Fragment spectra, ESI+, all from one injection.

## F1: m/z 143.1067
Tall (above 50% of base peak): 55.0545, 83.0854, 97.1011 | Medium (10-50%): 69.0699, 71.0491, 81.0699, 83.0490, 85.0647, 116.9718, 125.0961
Ion C8H15O2+, likely [M+H]+ of C8H14O2; structure open. Eluted at 4.7 min.
Peak formulas, by exact mass: 55.0545: C4H7+ (loss of C4H8O2) | 69.0699: C5H9+ (loss of C3H6O2) | 71.0491: C4H7O+ (loss of C4H8O) | 81.0699: C6H9+ (loss of C2H6O2) | 83.0490: C5H7O+ (loss of C3H8O) | 83.0854: C6H11+ (loss of C2H4O2) | 85.0647: C5H9O+ (loss of C3H6O) | 97.1011: C7H13+ (loss of CH2O2) | 125.0961: C8H13O+ (loss of H2O)

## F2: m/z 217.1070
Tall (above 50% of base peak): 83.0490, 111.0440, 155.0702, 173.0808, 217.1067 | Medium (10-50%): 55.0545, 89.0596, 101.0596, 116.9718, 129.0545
Composition C10H17O5+; not identified further. Eluted at 4.7 min.
Peak formulas, by exact mass: 55.0545: C4H7+ (loss of C6H10O5) | 83.0490: C5H7O+ (loss of C5H10O4) | 89.0596: C4H9O2+ (loss of C6H8O3) | 101.0596: C5H9O2+ (loss of C5H8O3) | 111.0440: C6H7O2+ (loss of C4H10O3) | 129.0545: C6H9O3+ (loss of C4H8O2) | 155.0702: C8H11O3+ (loss of C2H6O2) | 173.0808: C8H13O4+ (loss of C2H4O) | 217.1067: C10H17O5+ (precursor)

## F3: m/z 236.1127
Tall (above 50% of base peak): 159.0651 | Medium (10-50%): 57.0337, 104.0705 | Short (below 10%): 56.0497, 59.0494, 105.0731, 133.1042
Composition C9H18NO6+; not identified further. Eluted at 4.7 min.
Peak formulas, by exact mass: 57.0337: C3H5O+ (loss of C6H13NO5) | 59.0494: C3H7O+ (loss of C6H11NO5) | 159.0651: C7H11O4+ (loss of C2H7NO2)

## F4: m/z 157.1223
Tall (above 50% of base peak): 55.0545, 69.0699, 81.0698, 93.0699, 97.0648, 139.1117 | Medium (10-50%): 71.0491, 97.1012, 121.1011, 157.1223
Ion C9H17O2+, likely [M+H]+ of C9H16O2; structure open. Class: Lactones. Eluted at 4.7 min.
Possible structures for C9H16O2 [M+H]+ (probability): Hept-trans-2-en-1-yl acetate, CCCCC=CCOC(C)=O 0.07 | hex-2-en-1-yl propanoate, CCCC=CCOC(=O)CC 0.06 | Delta-nonalactone, CCCCC1CCCC(=O)O1 0.04 | Allyl hexanoate, C=CCOC(=O)CCCCC 0.03 | not listed 0.80
Peak formulas, by exact mass: 55.0545: C4H7+ (loss of C5H10O2) | 69.0699: C5H9+ (loss of C4H8O2) | 71.0491: C4H7O+ (loss of C5H10O) | 81.0698: C6H9+ (loss of C3H8O2) | 93.0699: C7H9+ (loss of C2H8O2) | 97.0648: C6H9O+ (loss of C3H8O) | 97.1012: C7H13+ (loss of C2H4O2) | 121.1011: C9H13+ (loss of 2 H2O) | 139.1117: C9H15O+ (loss of H2O) | 157.1223: C9H17O2+ (precursor)

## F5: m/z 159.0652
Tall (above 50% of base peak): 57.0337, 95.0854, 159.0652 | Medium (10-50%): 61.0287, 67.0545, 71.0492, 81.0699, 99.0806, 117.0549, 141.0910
Composition C7H11O4+; not identified further. May be an in-source fragment. Eluted at 4.8 min.
Peak formulas, by exact mass: 57.0337: C3H5O+ (loss of C4H6O3) | 61.0287: C2H5O2+ (loss of C5H6O2) | 67.0545: C5H7+ (loss of C2H4O4) | 71.0492: C4H7O+ (loss of C3H4O3) | 81.0699: C6H9+ (loss of CH2O4) | 117.0549: C5H9O3+ (loss of C2H2O) | 159.0652: C7H11O4+ (precursor)

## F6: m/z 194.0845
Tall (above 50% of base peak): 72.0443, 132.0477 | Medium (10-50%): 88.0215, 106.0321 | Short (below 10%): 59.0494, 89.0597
Composition C7H16NO3S+; not identified further. Eluted at 4.8 min.
Peak formulas, by exact mass: 59.0494: C3H7O+ (loss of C4H9NO2S) | 72.0443: C3H6NO+ (loss of C4H10O2S) | 88.0215: C3H6NS+ (loss of C4H10O3) | 89.0597: C4H9O2+ (loss of C3H7NOS) | 106.0321: C3H8NOS+ (loss of C4H8O2) | 132.0477: C5H10NOS+ (loss of C2H6O2)

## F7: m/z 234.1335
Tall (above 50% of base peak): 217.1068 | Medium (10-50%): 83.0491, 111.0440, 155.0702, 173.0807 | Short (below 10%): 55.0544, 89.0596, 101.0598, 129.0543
Composition C10H20NO5+; not identified further. Eluted at 4.8 min.
Peak formulas, by exact mass: 55.0544: C4H7+ (loss of C6H13NO5) | 83.0491: C5H7O+ (loss of C5H13NO4) | 89.0596: C4H9O2+ (loss of C6H11NO3) | 101.0598: C5H9O2+ (loss of C5H11NO3) | 111.0440: C6H7O2+ (loss of C4H13NO3) | 129.0543: C6H9O3+ (loss of C4H11NO2) | 155.0702: C8H11O3+ (loss of C2H9NO2) | 173.0807: C8H13O4+ (loss of C2H7NO) | 217.1068: C10H17O5+ (loss of NH3)

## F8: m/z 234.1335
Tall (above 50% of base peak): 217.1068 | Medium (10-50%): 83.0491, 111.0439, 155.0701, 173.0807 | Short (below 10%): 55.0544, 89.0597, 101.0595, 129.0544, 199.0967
Composition C10H20NO5+; not identified further. Eluted at 4.7 min.
Peak formulas, by exact mass: 55.0544: C4H7+ (loss of C6H13NO5) | 83.0491: C5H7O+ (loss of C5H13NO4) | 89.0597: C4H9O2+ (loss of C6H11NO3) | 101.0595: C5H9O2+ (loss of C5H11NO3) | 111.0439: C6H7O2+ (loss of C4H13NO3) | 129.0544: C6H9O3+ (loss of C4H11NO2) | 155.0701: C8H11O3+ (loss of C2H9NO2) | 173.0807: C8H13O4+ (loss of C2H7NO) | 199.0967: C10H15O4+ (loss of H2O + NH3) | 217.1068: C10H17O5+ (loss of NH3)

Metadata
MS platform: Q Exactive
Run type: blank
Data set: BAAT knockout mouse metabolome
